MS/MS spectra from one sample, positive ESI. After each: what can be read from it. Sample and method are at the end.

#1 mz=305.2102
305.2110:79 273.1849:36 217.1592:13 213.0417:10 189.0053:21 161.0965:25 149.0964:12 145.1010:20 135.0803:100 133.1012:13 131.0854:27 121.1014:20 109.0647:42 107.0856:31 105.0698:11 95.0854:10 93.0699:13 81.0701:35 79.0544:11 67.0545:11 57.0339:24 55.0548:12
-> The ion is C19H29O3+. It comes off at 5.3 min.
Assigned peaks: 55.0548 = C4H7+ | 57.0339 = C3H5O+ | 67.0545 = C5H7+ | 79.0544 = C6H7+ | 81.0701 = C6H9+ | 93.0699 = C7H9+ | 95.0854 = C7H11+ | 105.0698 = C8H9+ | 107.0856 = C8H11+ | 109.0647 = C7H9O+ | 121.1014 = C9H13+ | 131.0854 = C10H11+ | 133.1012 = C10H13+ | 135.0803 = C9H11O+ | 145.1010 = C11H13+ | 149.0964 = C10H13O+ | 161.0965 = C11H13O+ | 217.1592 = C15H21O+ (loss of C4H8O2) | 273.1849 = C18H25O2+ (loss of CH4O) | 305.2110 = precursor

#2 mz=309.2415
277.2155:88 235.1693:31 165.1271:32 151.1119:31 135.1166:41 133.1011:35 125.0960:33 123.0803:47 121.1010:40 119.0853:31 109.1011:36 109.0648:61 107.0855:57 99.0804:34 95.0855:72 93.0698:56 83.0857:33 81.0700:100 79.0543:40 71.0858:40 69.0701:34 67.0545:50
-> The ion is C19H33O3+. It comes off at 5.1 min.
Assigned peaks: 67.0545 = C5H7+ | 69.0701 = C5H9+ | 71.0858 = C5H11+ | 79.0543 = C6H7+ | 81.0700 = C6H9+ | 83.0857 = C6H11+ | 93.0698 = C7H9+ | 95.0855 = C7H11+ | 99.0804 = C6H11O+ | 107.0855 = C8H11+ | 109.0648 = C7H9O+ | 109.1011 = C8H13+ | 119.0853 = C9H11+ | 121.1010 = C9H13+ | 123.0803 = C8H11O+ | 125.0960 = C8H13O+ | 133.1011 = C10H13+ | 135.1166 = C10H15+ | 151.1119 = C10H15O+ | 165.1271 = C11H17O+ | 235.1693 = C15H23O2+ (loss of C4H10O) | 277.2155 = C18H29O2+ (loss of CH4O)

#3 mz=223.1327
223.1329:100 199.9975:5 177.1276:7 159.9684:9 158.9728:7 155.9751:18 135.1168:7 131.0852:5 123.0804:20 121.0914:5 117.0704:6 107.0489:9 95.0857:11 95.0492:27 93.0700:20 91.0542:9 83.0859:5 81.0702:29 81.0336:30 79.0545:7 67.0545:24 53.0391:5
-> The ion is C13H19O3+. It comes off at 4.7 min.
Assigned peaks: 53.0391 = C4H5+ | 67.0545 = C5H7+ | 79.0545 = C6H7+ | 81.0336 = C5H5O+ | 81.0702 = C6H9+ | 83.0859 = C6H11+ | 91.0542 = C7H7+ | 93.0700 = C7H9+ | 95.0492 = C6H7O+ | 95.0857 = C7H11+ | 107.0489 = C7H7O+ | 117.0704 = C9H9+ | 123.0804 = C8H11O+ | 131.0852 = C10H11+ (loss of C3H8O3) | 135.1168 = C10H15+ (loss of C3H4O3) | 177.1276 = C12H17O+ (loss of CH2O2) | 223.1329 = precursor

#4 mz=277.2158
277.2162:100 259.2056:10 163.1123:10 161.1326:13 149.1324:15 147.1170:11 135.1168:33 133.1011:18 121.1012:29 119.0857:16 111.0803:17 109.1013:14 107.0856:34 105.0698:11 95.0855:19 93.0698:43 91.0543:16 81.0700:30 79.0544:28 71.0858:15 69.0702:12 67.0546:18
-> The ion is C18H29O2+. It comes off at 4.6 min.
Assigned peaks: 67.0546 = C5H7+ | 69.0702 = C5H9+ | 71.0858 = C5H11+ | 79.0544 = C6H7+ | 81.0700 = C6H9+ | 91.0543 = C7H7+ | 93.0698 = C7H9+ | 95.0855 = C7H11+ | 105.0698 = C8H9+ | 107.0856 = C8H11+ | 109.1013 = C8H13+ | 111.0803 = C7H11O+ | 119.0857 = C9H11+ | 121.1012 = C9H13+ | 133.1011 = C10H13+ | 135.1168 = C10H15+ | 147.1170 = C11H15+ | 149.1324 = C11H17+ | 161.1326 = C12H17+ | 163.1123 = C11H15O+ | 259.2056 = C18H27O+ (loss of H2O) | 277.2162 = precursor

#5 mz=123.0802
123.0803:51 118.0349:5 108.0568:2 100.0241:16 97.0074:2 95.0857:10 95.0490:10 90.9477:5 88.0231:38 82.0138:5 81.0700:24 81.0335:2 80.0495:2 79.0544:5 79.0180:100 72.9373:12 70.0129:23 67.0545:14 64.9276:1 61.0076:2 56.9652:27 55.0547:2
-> C8H11O+; most likely C8H10O as [M+H]+. No structure assigned. Class: Benzene and substituted derivatives. It comes off at 4.9 min.
Assigned peaks: 67.0545 = C5H7+ (loss of C3H4O) | 79.0180 = C5H3O+ (loss of C3H8) | 79.0544 = C6H7+ (loss of C2H4O) | 81.0700 = C6H9+ (loss of C2H2O) | 95.0490 = C6H7O+ (loss of C2H4) | 95.0857 = C7H11+ (loss of CO) | 123.0803 = precursor
Ranked candidates for C8H10O [M+H]+: 4-Methylbenzyl alcohol, Cc1ccc(CO)cc1 9% | Benzyl methyl ether, COCc1ccccc1 6% | 1-Phenylethanol, CC(O)c1ccccc1 5% | 2-Methylbenzyl alcohol, Cc1ccccc1CO 5% | 2-Phenylethanol, OCCc1ccccc1 4% | not listed 71%

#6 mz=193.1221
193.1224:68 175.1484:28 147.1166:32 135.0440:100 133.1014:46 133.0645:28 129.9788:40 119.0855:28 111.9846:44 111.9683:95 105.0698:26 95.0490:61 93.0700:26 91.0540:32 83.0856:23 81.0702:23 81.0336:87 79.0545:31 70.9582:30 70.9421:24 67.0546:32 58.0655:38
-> The ion is C12H17O2+. It comes off at 4.7 min.
Assigned peaks: 67.0546 = C5H7+ | 79.0545 = C6H7+ | 81.0336 = C5H5O+ | 81.0702 = C6H9+ | 83.0856 = C6H11+ | 91.0540 = C7H7+ | 93.0700 = C7H9+ | 95.0490 = C6H7O+ (loss of C6H10O) | 105.0698 = C8H9+ (loss of C4H8O2) | 119.0855 = C9H11+ (loss of C3H6O2) | 133.0645 = C9H9O+ (loss of C3H8O) | 133.1014 = C10H13+ (loss of C2H4O2) | 135.0440 = C8H7O2+ (loss of C4H10) | 147.1166 = C11H15+ (loss of CH2O2) | 193.1224 = precursor

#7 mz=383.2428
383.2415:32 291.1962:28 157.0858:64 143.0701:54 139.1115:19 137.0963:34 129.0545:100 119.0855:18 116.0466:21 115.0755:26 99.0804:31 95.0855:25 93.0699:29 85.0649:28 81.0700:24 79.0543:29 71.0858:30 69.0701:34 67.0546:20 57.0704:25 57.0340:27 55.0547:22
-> The ion is C21H35O6+. It comes off at 5.0 min.
Assigned peaks: 55.0547 = C4H7+ | 57.0340 = C3H5O+ | 57.0704 = C4H9+ | 67.0546 = C5H7+ | 69.0701 = C5H9+ | 71.0858 = C5H11+ | 79.0543 = C6H7+ | 81.0700 = C6H9+ | 85.0649 = C5H9O+ | 93.0699 = C7H9+ | 95.0855 = C7H11+ | 99.0804 = C6H11O+ | 115.0755 = C6H11O2+ | 119.0855 = C9H11+ | 129.0545 = C6H9O3+ | 137.0963 = C9H13O+ | 139.1115 = C9H15O+ | 143.0701 = C7H11O3+ | 157.0858 = C8H13O3+ | 291.1962 = C18H27O3+ (loss of C3H8O3) | 383.2415 = precursor

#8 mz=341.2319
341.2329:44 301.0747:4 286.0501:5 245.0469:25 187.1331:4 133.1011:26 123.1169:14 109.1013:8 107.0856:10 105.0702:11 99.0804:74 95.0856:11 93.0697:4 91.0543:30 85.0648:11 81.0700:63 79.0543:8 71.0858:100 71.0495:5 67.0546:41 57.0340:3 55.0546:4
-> The ion is C19H33O5+. Another ion of the same compound would help confirm this. It comes off at 5.4 min.
Assigned peaks: 67.0546 = C5H7+ | 71.0495 = C4H7O+ | 71.0858 = C5H11+ | 79.0543 = C6H7+ | 81.0700 = C6H9+ | 85.0648 = C5H9O+ | 91.0543 = C7H7+ | 93.0697 = C7H9+ | 95.0856 = C7H11+ | 99.0804 = C6H11O+ | 105.0702 = C8H9+ | 107.0856 = C8H11+ | 109.1013 = C8H13+ | 123.1169 = C9H15+ | 133.1011 = C10H13+ | 187.1331 = C10H19O3+ | 341.2329 = precursor

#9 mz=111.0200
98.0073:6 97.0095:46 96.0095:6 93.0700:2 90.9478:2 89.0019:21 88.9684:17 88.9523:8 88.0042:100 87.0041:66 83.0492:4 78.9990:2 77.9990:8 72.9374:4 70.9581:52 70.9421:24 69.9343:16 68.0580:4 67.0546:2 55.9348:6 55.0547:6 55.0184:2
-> No annotation. It comes off at 4.7 min.

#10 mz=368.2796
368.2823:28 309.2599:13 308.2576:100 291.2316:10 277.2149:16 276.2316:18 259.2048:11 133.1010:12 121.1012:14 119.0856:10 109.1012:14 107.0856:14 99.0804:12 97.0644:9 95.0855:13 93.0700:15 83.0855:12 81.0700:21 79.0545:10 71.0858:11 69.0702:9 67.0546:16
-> The ion is C21H38NO4+. It comes off at 4.8 min.
Assigned peaks: 67.0546 = C5H7+ | 69.0702 = C5H9+ | 71.0858 = C5H11+ | 79.0545 = C6H7+ | 81.0700 = C6H9+ | 83.0855 = C6H11+ | 93.0700 = C7H9+ | 95.0855 = C7H11+ | 97.0644 = C6H9O+ | 99.0804 = C6H11O+ | 107.0856 = C8H11+ | 109.1012 = C8H13+ | 119.0856 = C9H11+ | 121.1012 = C9H13+ | 133.1010 = C10H13+ | 259.2048 = C18H27O+ | 276.2316 = C18H30NO+ (loss of C3H8O3) | 291.2316 = C19H31O2+ (loss of C2H7NO2) | 308.2576 = C19H34NO2+ (loss of C2H4O2) | 368.2823 = precursor

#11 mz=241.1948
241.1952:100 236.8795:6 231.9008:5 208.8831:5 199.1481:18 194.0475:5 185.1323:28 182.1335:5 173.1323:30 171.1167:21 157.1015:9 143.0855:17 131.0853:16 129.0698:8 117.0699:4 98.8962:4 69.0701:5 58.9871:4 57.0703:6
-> The ion is C18H25+. It comes off at 5.2 min.
Assigned peaks: 57.0703 = C4H9+ | 69.0701 = C5H9+ | 117.0699 = C9H9+ | 129.0698 = C10H9+ | 131.0853 = C10H11+ | 143.0855 = C11H11+ (loss of C7H14) | 157.1015 = C12H13+ (loss of C6H12) | 171.1167 = C13H15+ (loss of C5H10) | 173.1323 = C13H17+ (loss of C5H8) | 185.1323 = C14H17+ (loss of C4H8) | 199.1481 = C15H19+ (loss of C3H6) | 241.1952 = precursor

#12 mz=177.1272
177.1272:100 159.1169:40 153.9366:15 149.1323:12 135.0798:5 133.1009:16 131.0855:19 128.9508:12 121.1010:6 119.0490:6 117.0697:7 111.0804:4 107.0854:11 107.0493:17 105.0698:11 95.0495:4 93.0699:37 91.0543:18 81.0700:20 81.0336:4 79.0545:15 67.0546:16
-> The ion is C12H17O+. It comes off at 5.0 min.
Assigned peaks: 67.0546 = C5H7+ | 79.0545 = C6H7+ (loss of C6H10O) | 81.0336 = C5H5O+ (loss of C7H12) | 81.0700 = C6H9+ (loss of C6H8O) | 91.0543 = C7H7+ (loss of C5H10O) | 93.0699 = C7H9+ (loss of C5H8O) | 95.0495 = C6H7O+ (loss of C6H10) | 105.0698 = C8H9+ (loss of C4H8O) | 107.0493 = C7H7O+ (loss of C5H10) | 107.0854 = C8H11+ (loss of C4H6O) | 111.0804 = C7H11O+ (loss of C5H6) | 117.0697 = C9H9+ (loss of C3H8O) | 119.0490 = C8H7O+ (loss of C4H10) | 121.1010 = C9H13+ (loss of C3H4O) | 131.0855 = C10H11+ (loss of C2H6O) | 133.1009 = C10H13+ (loss of C2H4O) | 135.0798 = C9H11O+ (loss of C3H6) | 149.1323 = C11H17+ (loss of CO) | 159.1169 = C12H15+ (loss of H2O) | 177.1272 = precursor

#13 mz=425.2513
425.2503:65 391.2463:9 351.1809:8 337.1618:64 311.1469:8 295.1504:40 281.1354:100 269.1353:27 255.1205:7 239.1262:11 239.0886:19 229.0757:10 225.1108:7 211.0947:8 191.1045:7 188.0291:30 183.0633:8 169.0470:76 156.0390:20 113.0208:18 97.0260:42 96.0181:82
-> C21H38NaO7+; most likely C21H38O7 as [M+Na]+. No structure assigned. It comes off at 5.3 min.
Assigned peaks: 97.0260 = C3H6NaO2+ | 113.0208 = C3H6NaO3+ | 169.0470 = C6H10NaO4+ | 183.0633 = C7H12NaO4+ | 191.1045 = C10H16NaO2+ | 211.0947 = C9H16NaO4+ | 239.0886 = C10H16NaO5+ | 239.1262 = C11H20NaO4+ | 255.1205 = C11H20NaO5+ | 269.1353 = C12H22NaO5+ | 281.1354 = C13H22NaO5+ | 311.1469 = C14H24NaO6+ | 337.1618 = C16H26NaO6+ (loss of C5H12O) | 425.2503 = precursor

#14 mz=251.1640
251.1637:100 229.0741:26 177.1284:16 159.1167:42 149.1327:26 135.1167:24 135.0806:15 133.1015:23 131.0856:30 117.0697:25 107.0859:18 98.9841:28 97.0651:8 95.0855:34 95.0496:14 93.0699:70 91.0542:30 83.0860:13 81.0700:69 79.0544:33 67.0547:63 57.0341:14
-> The ion is C15H23O3+. It comes off at 5.2 min.
Assigned peaks: 57.0341 = C3H5O+ | 67.0547 = C5H7+ | 79.0544 = C6H7+ | 81.0700 = C6H9+ | 83.0860 = C6H11+ | 91.0542 = C7H7+ | 93.0699 = C7H9+ | 95.0496 = C6H7O+ | 95.0855 = C7H11+ | 97.0651 = C6H9O+ | 107.0859 = C8H11+ | 117.0697 = C9H9+ | 131.0856 = C10H11+ | 133.1015 = C10H13+ | 135.0806 = C9H11O+ | 135.1167 = C10H15+ | 149.1327 = C11H17+ | 159.1167 = C12H15+ (loss of C3H8O3) | 251.1637 = precursor

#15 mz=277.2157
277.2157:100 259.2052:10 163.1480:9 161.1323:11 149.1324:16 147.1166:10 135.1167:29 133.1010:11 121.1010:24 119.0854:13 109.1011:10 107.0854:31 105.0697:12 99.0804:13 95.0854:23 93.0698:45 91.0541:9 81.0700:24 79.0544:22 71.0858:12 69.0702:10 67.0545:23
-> The ion is C18H29O2+. It comes off at 5.1 min.
Assigned peaks: 67.0545 = C5H7+ | 69.0702 = C5H9+ | 71.0858 = C5H11+ | 79.0544 = C6H7+ | 81.0700 = C6H9+ | 91.0541 = C7H7+ | 93.0698 = C7H9+ | 95.0854 = C7H11+ | 99.0804 = C6H11O+ | 105.0697 = C8H9+ | 107.0854 = C8H11+ | 109.1011 = C8H13+ | 119.0854 = C9H11+ | 121.1010 = C9H13+ | 133.1010 = C10H13+ | 135.1167 = C10H15+ | 147.1166 = C11H15+ | 149.1324 = C11H17+ | 161.1323 = C12H17+ | 163.1480 = C12H19+ | 259.2052 = C18H27O+ (loss of H2O) | 277.2157 = precursor

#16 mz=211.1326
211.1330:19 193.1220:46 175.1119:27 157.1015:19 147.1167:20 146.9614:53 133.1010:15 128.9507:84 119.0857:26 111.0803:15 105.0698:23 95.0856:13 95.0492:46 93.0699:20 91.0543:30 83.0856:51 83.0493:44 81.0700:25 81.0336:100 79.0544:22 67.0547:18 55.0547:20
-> C12H19O3+; most likely C12H18O3 as [M+H]+. No structure assigned. It comes off at 5.4 min.
Assigned peaks: 55.0547 = C4H7+ | 67.0547 = C5H7+ | 79.0544 = C6H7+ | 81.0336 = C5H5O+ | 81.0700 = C6H9+ | 83.0493 = C5H7O+ | 83.0856 = C6H11+ | 91.0543 = C7H7+ | 93.0699 = C7H9+ | 95.0492 = C6H7O+ | 95.0856 = C7H11+ | 105.0698 = C8H9+ | 111.0803 = C7H11O+ | 119.0857 = C9H11+ (loss of C3H8O3) | 133.1010 = C10H13+ (loss of C2H6O3) | 147.1167 = C11H15+ (loss of CH2O2 + H2O) | 157.1015 = C12H13+ (loss of 3 H2O) | 175.1119 = C12H15O+ (loss of 2 H2O) | 193.1220 = C12H17O2+ (loss of H2O) | 211.1330 = precursor
Ranked candidates for C12H18O3 [M+H]+: 2-furan-octanoic acid, O=C(O)CCCCCCCc1ccco1 44% | not listed 56%

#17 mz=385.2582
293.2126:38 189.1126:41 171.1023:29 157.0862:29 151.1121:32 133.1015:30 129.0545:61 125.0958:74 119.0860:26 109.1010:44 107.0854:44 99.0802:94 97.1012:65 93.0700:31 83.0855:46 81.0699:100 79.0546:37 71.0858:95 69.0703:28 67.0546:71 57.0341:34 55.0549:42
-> Best ion formula, uncertain: C21H37O6+. It comes off at 5.5 min.
Assigned peaks: 55.0549 = C4H7+ | 57.0341 = C3H5O+ | 67.0546 = C5H7+ | 69.0703 = C5H9+ | 71.0858 = C5H11+ | 79.0546 = C6H7+ | 81.0699 = C6H9+ | 83.0855 = C6H11+ | 93.0700 = C7H9+ | 97.1012 = C7H13+ | 99.0802 = C6H11O+ | 107.0854 = C8H11+ | 109.1010 = C8H13+ | 119.0860 = C9H11+ | 125.0958 = C8H13O+ | 129.0545 = C6H9O3+ | 133.1015 = C10H13+ | 151.1121 = C10H15O+ | 157.0862 = C8H13O3+ | 171.1023 = C9H15O3+ | 189.1126 = C9H17O4+

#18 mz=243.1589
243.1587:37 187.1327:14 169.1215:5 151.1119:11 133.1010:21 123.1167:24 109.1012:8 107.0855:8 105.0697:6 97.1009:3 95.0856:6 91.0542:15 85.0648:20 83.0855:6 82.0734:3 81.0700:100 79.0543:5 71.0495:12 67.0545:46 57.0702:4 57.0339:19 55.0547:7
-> The ion is C13H23O4+. It comes off at 5.4 min.
Assigned peaks: 55.0547 = C4H7+ | 57.0339 = C3H5O+ | 67.0545 = C5H7+ | 71.0495 = C4H7O+ | 79.0543 = C6H7+ | 81.0700 = C6H9+ | 83.0855 = C6H11+ | 85.0648 = C5H9O+ | 91.0542 = C7H7+ | 95.0856 = C7H11+ | 105.0697 = C8H9+ | 107.0855 = C8H11+ | 109.1012 = C8H13+ | 123.1167 = C9H15+ | 133.1010 = C10H13+ | 151.1119 = C10H15O+ (loss of C3H8O3) | 169.1215 = C10H17O2+ (loss of C3H6O2) | 187.1327 = C10H19O3+ (loss of C3H4O) | 243.1587 = precursor
Ranked candidates for C13H22O4 [M+H]+: O=C(CCCCCCCC1CO1)OCC1CO1 (in silico) 8% | not listed 92%

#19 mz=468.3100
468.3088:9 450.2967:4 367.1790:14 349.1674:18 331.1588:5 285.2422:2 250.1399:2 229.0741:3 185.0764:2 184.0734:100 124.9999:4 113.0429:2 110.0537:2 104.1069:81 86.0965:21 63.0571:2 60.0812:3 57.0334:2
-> Level 3: LPC 14:0 | C22H46NO7P | [M+H]+. It comes off at 5.6 min.
Assigned peaks: 86.0965 = C5H12N+ | 104.1069 = C5H14NO+ | 184.0734 = C5H15NO4P+ | 450.2967 = C22H45NO6P+ (loss of H2O) | 468.3088 = precursor

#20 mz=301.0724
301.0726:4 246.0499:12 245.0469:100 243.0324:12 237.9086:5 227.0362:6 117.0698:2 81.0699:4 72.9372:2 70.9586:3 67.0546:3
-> No annotation. It comes off at 5.2 min.

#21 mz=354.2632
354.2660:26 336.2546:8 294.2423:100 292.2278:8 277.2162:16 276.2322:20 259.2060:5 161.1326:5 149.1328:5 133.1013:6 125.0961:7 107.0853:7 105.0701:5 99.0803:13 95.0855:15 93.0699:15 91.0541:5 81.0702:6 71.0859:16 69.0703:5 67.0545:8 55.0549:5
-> The ion is C20H36NO4+. It comes off at 5.1 min.
Assigned peaks: 55.0549 = C4H7+ | 67.0545 = C5H7+ | 69.0703 = C5H9+ | 71.0859 = C5H11+ | 81.0702 = C6H9+ | 91.0541 = C7H7+ | 93.0699 = C7H9+ | 95.0855 = C7H11+ | 99.0803 = C6H11O+ | 105.0701 = C8H9+ | 107.0853 = C8H11+ | 125.0961 = C8H13O+ | 133.1013 = C10H13+ | 149.1328 = C11H17+ | 161.1326 = C12H17+ | 259.2060 = C18H27O+ (loss of C2H9NO3) | 276.2322 = C18H30NO+ (loss of C2H6O3) | 277.2162 = C18H29O2+ (loss of C2H7NO2) | 292.2278 = C18H30NO2+ (loss of C2H6O2) | 294.2423 = C18H32NO2+ (loss of C2H4O2) | 354.2660 = precursor

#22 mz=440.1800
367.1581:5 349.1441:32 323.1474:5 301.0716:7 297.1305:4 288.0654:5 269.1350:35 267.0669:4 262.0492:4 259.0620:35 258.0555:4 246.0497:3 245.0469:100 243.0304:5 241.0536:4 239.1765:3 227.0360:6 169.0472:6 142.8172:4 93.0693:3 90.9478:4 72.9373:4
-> No annotation. It comes off at 5.1 min.

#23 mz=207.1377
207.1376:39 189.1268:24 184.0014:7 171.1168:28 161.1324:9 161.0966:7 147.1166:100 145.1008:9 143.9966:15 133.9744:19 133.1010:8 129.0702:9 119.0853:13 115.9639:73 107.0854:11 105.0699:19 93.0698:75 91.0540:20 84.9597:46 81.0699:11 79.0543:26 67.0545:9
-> The ion is C13H19O2+. It comes off at 4.9 min.
Assigned peaks: 67.0545 = C5H7+ | 79.0543 = C6H7+ | 81.0699 = C6H9+ | 91.0540 = C7H7+ | 93.0698 = C7H9+ | 105.0699 = C8H9+ | 107.0854 = C8H11+ | 119.0853 = C9H11+ (loss of C4H8O2) | 129.0702 = C10H9+ (loss of C3H10O2) | 133.1010 = C10H13+ (loss of C3H6O2) | 145.1008 = C11H13+ (loss of C2H6O2) | 147.1166 = C11H15+ (loss of C2H4O2) | 161.0966 = C11H13O+ (loss of C2H6O) | 161.1324 = C12H17+ (loss of CH2O2) | 171.1168 = C13H15+ (loss of 2 H2O) | 189.1268 = C13H17O+ (loss of H2O) | 207.1376 = precursor

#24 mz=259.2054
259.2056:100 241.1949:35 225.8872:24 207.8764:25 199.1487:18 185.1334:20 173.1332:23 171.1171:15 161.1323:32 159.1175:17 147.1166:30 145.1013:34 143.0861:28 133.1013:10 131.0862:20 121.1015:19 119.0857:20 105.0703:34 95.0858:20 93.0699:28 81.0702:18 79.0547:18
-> The ion is C18H27O+. Class: Fatty Acyls. It comes off at 5.5 min.
Assigned peaks: 79.0547 = C6H7+ | 81.0702 = C6H9+ | 93.0699 = C7H9+ | 95.0858 = C7H11+ | 105.0703 = C8H9+ | 119.0857 = C9H11+ | 121.1015 = C9H13+ | 131.0862 = C10H11+ | 133.1013 = C10H13+ | 143.0861 = C11H11+ | 145.1013 = C11H13+ | 147.1166 = C11H15+ | 159.1175 = C12H15+ | 161.1323 = C12H17+ (loss of C6H10O) | 171.1171 = C13H15+ (loss of C5H12O) | 173.1332 = C13H17+ (loss of C5H10O) | 185.1334 = C14H17+ (loss of C4H10O) | 199.1487 = C15H19+ (loss of C3H8O) | 241.1949 = C18H25+ (loss of H2O) | 259.2056 = precursor

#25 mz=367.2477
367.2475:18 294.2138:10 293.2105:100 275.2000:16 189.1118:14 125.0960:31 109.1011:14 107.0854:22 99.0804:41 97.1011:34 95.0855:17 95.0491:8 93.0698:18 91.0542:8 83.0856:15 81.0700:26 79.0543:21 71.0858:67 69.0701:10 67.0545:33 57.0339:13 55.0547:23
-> The ion is C21H35O5+. It comes off at 5.5 min.
Assigned peaks: 55.0547 = C4H7+ | 57.0339 = C3H5O+ | 67.0545 = C5H7+ | 69.0701 = C5H9+ | 71.0858 = C5H11+ | 79.0543 = C6H7+ | 81.0700 = C6H9+ | 83.0856 = C6H11+ | 91.0542 = C7H7+ | 93.0698 = C7H9+ | 95.0491 = C6H7O+ | 95.0855 = C7H11+ | 97.1011 = C7H13+ | 99.0804 = C6H11O+ | 107.0854 = C8H11+ | 109.1011 = C8H13+ | 125.0960 = C8H13O+ | 189.1118 = C9H17O4+ | 275.2000 = C18H27O2+ (loss of C3H8O3) | 293.2105 = C18H29O3+ (loss of C3H6O2) | 367.2475 = precursor

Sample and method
Organism: Mus musculus
MS platform: Q Exactive
Study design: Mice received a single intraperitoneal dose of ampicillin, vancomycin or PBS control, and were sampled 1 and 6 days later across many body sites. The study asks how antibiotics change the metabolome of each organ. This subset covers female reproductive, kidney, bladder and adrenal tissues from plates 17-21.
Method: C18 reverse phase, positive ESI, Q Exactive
Sex: female
Material: ovary
Extract: methanol-water (1:1)
Data set: ABX 3D Mouse Plates 17-21
Accession: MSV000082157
